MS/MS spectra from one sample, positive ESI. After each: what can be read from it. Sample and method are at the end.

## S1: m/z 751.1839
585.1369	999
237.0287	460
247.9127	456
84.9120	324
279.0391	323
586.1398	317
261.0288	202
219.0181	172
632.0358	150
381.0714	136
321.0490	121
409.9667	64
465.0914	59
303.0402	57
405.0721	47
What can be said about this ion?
No annotation. Eluted at 0.6 min.

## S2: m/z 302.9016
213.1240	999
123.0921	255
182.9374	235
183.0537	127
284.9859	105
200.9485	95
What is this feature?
Unassigned. Eluted at 0.6 min.

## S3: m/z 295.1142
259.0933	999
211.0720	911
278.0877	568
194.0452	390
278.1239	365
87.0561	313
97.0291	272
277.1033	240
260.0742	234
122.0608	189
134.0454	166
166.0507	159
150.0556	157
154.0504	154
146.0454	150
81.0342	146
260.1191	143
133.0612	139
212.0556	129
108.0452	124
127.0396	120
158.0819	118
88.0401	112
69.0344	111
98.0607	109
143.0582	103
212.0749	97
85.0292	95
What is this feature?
Likely formula C10H18N2O8 ([M+H]+, ion C10H19N2O8+). Confidence 0.99. Eluted at 0.7 min.
Possible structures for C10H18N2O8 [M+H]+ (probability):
Fructose-asparagine, NC(=O)CC(NCC(=O)C(O)C(O)C(O)CO)C(=O)O, p=19%
NC(=O)CC(NC(C=O)C(O)C(O)C(O)CO)C(=O)O (in silico), p=3%
none of these, p=78%
Peak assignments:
278.0877: C10H16NO8+ loss of NH3
259.0933: C10H15N2O6+ loss of 2 H2O
212.0556: C9H10NO5+ loss of CH9NO3
211.0720: C9H11N2O4+ loss of CH8O4
194.0452: C9H8NO4+
166.0507: C8H8NO3+
158.0819: C7H12NO3+
154.0504: C7H8NO3+
150.0556: C8H8NO2+
146.0454: C5H8NO4+
134.0454: C4H8NO4+
133.0612: C4H9N2O3+
127.0396: C6H7O3+
122.0608: C7H8NO+
108.0452: C6H6NO+
98.0607: C5H8NO+
97.0291: C5H5O2+
88.0401: C3H6NO2+
87.0561: C3H7N2O+
85.0292: C4H5O2+
81.0342: C5H5O+
69.0344: C4H5O+

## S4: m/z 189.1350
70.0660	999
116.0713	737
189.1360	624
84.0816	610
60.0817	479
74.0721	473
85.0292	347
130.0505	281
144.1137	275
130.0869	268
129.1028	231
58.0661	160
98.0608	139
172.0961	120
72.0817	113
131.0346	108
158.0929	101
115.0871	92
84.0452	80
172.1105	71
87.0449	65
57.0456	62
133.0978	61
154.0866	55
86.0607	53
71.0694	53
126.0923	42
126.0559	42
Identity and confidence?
Ion formula C7H17N4O2+; adduct and structure open. Likely class: Carboxylic acids and derivatives. Confidence 1.00. Eluted at 0.7 min.
Peak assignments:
189.1360: C7H17N4O2+ (precursor)
158.0929: C6H12N3O2+ loss of CH5N
144.1137: C6H14N3O+ loss of CH3NO
133.0978: C5H13N2O2+ loss of C2H4N2
130.0869: C6H12NO2+ loss of CH5N3
129.1028: C6H13N2O+ loss of CH4N2O
116.0713: C5H10NO2+ loss of C2H7N3
115.0871: C5H11N2O+ loss of C2H6N2O
98.0608: C5H8NO+ loss of C2H9N3O
87.0449: C4H7O2+
86.0607: C4H8NO+
85.0292: C4H5O2+
84.0816: C5H10N+
84.0452: C4H6NO+
72.0817: C4H10N+
70.0660: C4H8N+
60.0817: C3H10N+
58.0661: C3H8N+
57.0456: C2H5N2+

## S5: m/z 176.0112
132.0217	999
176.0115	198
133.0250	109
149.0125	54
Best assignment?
Ion formula C7H7KNO2+; adduct and structure open. Another ion of the same compound would help confirm this. Confidence 0.94. Eluted at 0.7 min.
Peak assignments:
176.0115: C7H7KNO2+ (precursor)
132.0217: C6H7KN+ loss of CO2

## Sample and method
Organism: Cyrtopodium glutiniferum
Mass spectrometer: Q Exactive Plus
Study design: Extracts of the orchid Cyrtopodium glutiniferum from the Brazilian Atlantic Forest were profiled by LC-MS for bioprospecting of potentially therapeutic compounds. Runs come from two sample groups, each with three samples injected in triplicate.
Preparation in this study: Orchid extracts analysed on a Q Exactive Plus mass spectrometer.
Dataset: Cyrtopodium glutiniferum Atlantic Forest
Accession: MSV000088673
